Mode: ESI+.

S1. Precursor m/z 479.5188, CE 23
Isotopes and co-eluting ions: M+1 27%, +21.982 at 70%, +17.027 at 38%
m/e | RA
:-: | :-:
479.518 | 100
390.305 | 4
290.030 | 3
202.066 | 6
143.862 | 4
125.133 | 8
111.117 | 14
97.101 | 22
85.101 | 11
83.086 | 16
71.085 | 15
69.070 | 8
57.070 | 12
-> C33H67O+; most likely C33H66O as [M+H]+. No structure assigned. Confidence 0.77. Observed at 10.5 min.
Annotated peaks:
479.518 C33H67O+ (precursor)
125.133 C9H17+
111.117 C8H15+
97.101 C7H13+
85.101 C6H13+
83.086 C6H11+
71.085 C5H11+
69.070 C5H9+
57.070 C4H9+

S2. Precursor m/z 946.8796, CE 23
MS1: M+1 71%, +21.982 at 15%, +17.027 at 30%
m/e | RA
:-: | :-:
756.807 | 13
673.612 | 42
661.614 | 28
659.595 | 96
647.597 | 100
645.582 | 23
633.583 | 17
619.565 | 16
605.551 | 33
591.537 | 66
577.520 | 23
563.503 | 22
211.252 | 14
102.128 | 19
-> The ion is C60H116NO6+. Likely class: Glycerolipids. Confidence 1.00. Observed at 13.3 min.
Annotated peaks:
673.612 C44H81O4+
661.614 C43H81O4+
659.595 C43H79O4+
647.597 C42H79O4+
645.582 C42H77O4+
633.583 C41H77O4+
619.565 C40H75O4+
605.551 C39H73O4+
577.520 C37H69O4+
563.503 C36H67O4+

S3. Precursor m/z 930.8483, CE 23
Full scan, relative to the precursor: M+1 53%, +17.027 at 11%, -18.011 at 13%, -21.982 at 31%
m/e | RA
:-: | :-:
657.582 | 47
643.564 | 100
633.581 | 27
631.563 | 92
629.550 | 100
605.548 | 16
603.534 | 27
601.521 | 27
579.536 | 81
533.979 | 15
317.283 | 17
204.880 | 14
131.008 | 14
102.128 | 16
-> The ion is C59H112NO6+. Likely class: Glycerolipids. Confidence 0.99. Observed at 13.0 min.
Annotated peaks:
657.582 C43H77O4+
643.564 C42H75O4+
633.581 C41H77O4+
629.550 C41H73O4+
605.548 C39H73O4+
603.534 C39H71O4+
601.521 C39H69O4+
579.536 C37H71O4+
317.283 C22H37O+

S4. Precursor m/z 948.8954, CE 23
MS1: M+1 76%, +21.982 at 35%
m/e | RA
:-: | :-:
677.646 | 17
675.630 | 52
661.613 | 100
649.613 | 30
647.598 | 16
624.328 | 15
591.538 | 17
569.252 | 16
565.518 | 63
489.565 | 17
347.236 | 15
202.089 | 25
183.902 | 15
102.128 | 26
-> The ion is C60H118NO6+. Likely class: Glycerolipids. Confidence 0.99. Observed at 13.7 min.
Annotated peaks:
675.630 C44H83O4+
661.613 C43H81O4+
649.613 C42H81O4+
647.598 C42H79O4+
565.518 C36H69O4+

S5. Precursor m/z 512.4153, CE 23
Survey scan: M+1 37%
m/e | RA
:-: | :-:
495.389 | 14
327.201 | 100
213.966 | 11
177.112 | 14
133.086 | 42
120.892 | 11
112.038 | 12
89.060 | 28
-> C26H58NO8+; most likely C26H54O8 as [M+NH4]+. No structure assigned. Confidence 0.95. Observed at 26.8 min.
Annotated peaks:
495.389 C26H55O8+ (NH3 lost)
327.201 C14H31O8+ (C12H27N lost)
177.112 C8H17O4+
133.086 C6H13O3+
89.060 C4H9O2+
Candidates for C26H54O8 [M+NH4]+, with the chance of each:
Dodecylheptaglycol, CCCCCCCCCCCCOCCOCCOCCOCCOCCOCCOCCO (14%)
CCCCCCCCCCC(C)OCCOCCOCCOCCOCCOCCOCCO (in silico) (7%)
CCCCCCCC(CCCC)OCCOCCOCCOCCOCCOCCOCCO (6%)
not listed (73%)

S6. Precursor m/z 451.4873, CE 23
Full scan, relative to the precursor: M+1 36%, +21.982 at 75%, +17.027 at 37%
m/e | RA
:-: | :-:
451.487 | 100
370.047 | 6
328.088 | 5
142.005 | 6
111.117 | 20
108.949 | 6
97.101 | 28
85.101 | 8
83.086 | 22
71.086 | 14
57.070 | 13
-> C31H63O+; most likely C31H62O as [M+H]+. No structure assigned. Confidence 0.90. Observed at 10.0 min.
Annotated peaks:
451.487 C31H63O+ (precursor)
111.117 C8H15+
97.101 C7H13+
85.101 C6H13+
83.086 C6H11+
71.086 C5H11+
57.070 C4H9+
Candidates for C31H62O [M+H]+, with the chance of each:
hentriacontan-6-one, CCCCCCCCCCCCCCCCCCCCCCCCCC(=O)CCCCC (6%)
hentriacontan-8-one, CCCCCCCCCCCCCCCCCCCCCCCC(=O)CCCCCCC (5%)
not listed (89%)

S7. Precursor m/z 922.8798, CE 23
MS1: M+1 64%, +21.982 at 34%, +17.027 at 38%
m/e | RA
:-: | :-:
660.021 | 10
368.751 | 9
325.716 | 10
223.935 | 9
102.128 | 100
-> The ion is C58H116NO6+. Likely class: Glycerolipids. Confidence 0.96. Observed at 12.6 min.

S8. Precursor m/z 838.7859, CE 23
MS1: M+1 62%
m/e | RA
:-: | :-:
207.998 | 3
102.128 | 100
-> The ion is C52H104NO6+. Confidence 0.94. Observed at 10.8 min.

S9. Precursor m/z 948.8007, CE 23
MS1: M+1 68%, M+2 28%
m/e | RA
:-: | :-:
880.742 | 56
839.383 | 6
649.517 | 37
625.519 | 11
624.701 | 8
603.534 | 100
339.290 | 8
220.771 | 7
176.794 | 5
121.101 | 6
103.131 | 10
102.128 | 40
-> The ion is C61H106NO6+. Likely class: Glycerolipids. Confidence 0.98. Observed at 12.1 min.
Annotated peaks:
649.517 C43H69O4+
625.519 C41H69O4+
603.534 C39H71O4+
339.290 C21H39O3+
121.101 C9H13+

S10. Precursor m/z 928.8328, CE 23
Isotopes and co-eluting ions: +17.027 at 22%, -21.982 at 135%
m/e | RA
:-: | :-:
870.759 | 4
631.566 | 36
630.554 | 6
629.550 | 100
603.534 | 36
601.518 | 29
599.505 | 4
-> C59H110NO6+; most likely C59H106O6 as [M+NH4]+. No structure assigned. Likely class: Glycerolipids. Confidence 0.96. Observed at 12.5 min.
Annotated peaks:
631.566 C41H75O4+
629.550 C41H73O4+
603.534 C39H71O4+
601.518 C39H69O4+

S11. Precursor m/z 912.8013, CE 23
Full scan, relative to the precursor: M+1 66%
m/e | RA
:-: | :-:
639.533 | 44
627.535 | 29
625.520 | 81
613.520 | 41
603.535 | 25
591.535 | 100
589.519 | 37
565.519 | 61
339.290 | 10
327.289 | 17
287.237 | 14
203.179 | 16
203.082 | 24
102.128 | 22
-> The ion is C58H106NO6+. Confidence 0.97. Observed at 12.2 min.
Annotated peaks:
639.533 C42H71O4+
627.535 C41H71O4+
625.520 C41H69O4+
613.520 C40H69O4+
603.535 C39H71O4+
591.535 C38H71O4+
589.519 C38H69O4+
565.519 C36H69O4+
339.290 C21H39O3+
327.289 C20H39O3+
287.237 C20H31O+
203.179 C15H23+

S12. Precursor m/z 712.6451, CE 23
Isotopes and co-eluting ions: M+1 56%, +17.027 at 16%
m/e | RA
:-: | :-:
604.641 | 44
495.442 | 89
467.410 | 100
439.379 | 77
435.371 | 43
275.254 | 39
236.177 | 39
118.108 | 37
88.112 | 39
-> The ion is C43H86NO6+. Likely class: Glycerolipids. Confidence 0.98. Observed at 10.4 min.
Annotated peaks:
495.442 C31H59O4+
467.410 C29H55O4+
439.379 C27H51O4+
236.177 C15H24O2+•

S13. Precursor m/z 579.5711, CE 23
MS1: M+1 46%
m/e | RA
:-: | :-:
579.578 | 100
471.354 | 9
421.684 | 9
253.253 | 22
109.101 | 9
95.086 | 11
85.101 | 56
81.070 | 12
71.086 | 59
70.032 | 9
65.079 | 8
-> Ion formula probably C38H75O3+. Confidence 0.73. Observed at 9.6 min.
Annotated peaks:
253.253 C17H33O+
109.101 C8H13+
95.086 C7H11+
85.101 C6H13+
81.070 C6H9+
71.086 C5H11+

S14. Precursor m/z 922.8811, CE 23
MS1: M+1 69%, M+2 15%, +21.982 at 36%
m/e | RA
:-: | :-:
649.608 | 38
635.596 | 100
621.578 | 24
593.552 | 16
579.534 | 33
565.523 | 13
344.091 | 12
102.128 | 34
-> The ion is C58H116NO6+. Likely class: Glycerolipids. Confidence 1.00. Observed at 13.6 min.
Annotated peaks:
635.596 C41H79O4+
593.552 C38H73O4+
579.534 C37H71O4+

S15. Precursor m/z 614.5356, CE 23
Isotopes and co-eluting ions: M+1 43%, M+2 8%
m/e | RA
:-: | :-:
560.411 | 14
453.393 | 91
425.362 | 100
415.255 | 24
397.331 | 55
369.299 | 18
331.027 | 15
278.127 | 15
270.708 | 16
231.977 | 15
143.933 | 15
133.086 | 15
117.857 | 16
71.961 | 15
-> C36H72NO6+; most likely C36H68O6 as [M+NH4]+. No structure assigned. Likely class: Glycerolipids. Confidence 1.00. Observed at 21.5 min.
Annotated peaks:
453.393 C28H53O4+ (C8H19NO2 lost)
425.362 C26H49O4+ (C10H23NO2 lost)
397.331 C24H45O4+
369.299 C22H41O4+

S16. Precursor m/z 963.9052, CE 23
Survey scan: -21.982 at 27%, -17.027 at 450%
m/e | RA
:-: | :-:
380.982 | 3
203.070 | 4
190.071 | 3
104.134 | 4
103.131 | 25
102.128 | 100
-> The ion is C60H119N2O6+. Another ion of the same compound would help confirm this. Confidence 0.93. Observed at 12.3 min.
Annotated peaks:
203.070 C12H11O3+
102.128 C6H16N+

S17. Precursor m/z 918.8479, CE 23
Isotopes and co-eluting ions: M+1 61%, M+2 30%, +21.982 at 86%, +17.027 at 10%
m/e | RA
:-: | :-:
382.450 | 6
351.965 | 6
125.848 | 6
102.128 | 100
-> The ion is C58H112NO6+. Likely class: Glycerolipids. Confidence 0.96. Observed at 11.9 min.

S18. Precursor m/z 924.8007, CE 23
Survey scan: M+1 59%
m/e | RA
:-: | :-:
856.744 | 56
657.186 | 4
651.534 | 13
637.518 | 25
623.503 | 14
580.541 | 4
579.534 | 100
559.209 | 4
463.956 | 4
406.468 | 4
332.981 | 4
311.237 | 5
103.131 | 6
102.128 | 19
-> The ion is C59H106NO6+. Likely class: Glycerolipids. Confidence 0.99. Observed at 12.3 min.
Annotated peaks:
651.534 C43H71O4+
637.518 C42H69O4+
623.503 C41H67O4+
579.534 C37H71O4+
311.237 C22H31O+

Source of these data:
Organism or sample type: Homo sapiens
Mass spectrometer: Thermo Orbitrap Exploris 240
Strain: HFF-hTERT fibroblasts
Material: cultured fibroblast cells
Time: 24 hours post infection
Treatment: HCMV infection (TB40/E-GFP)
Run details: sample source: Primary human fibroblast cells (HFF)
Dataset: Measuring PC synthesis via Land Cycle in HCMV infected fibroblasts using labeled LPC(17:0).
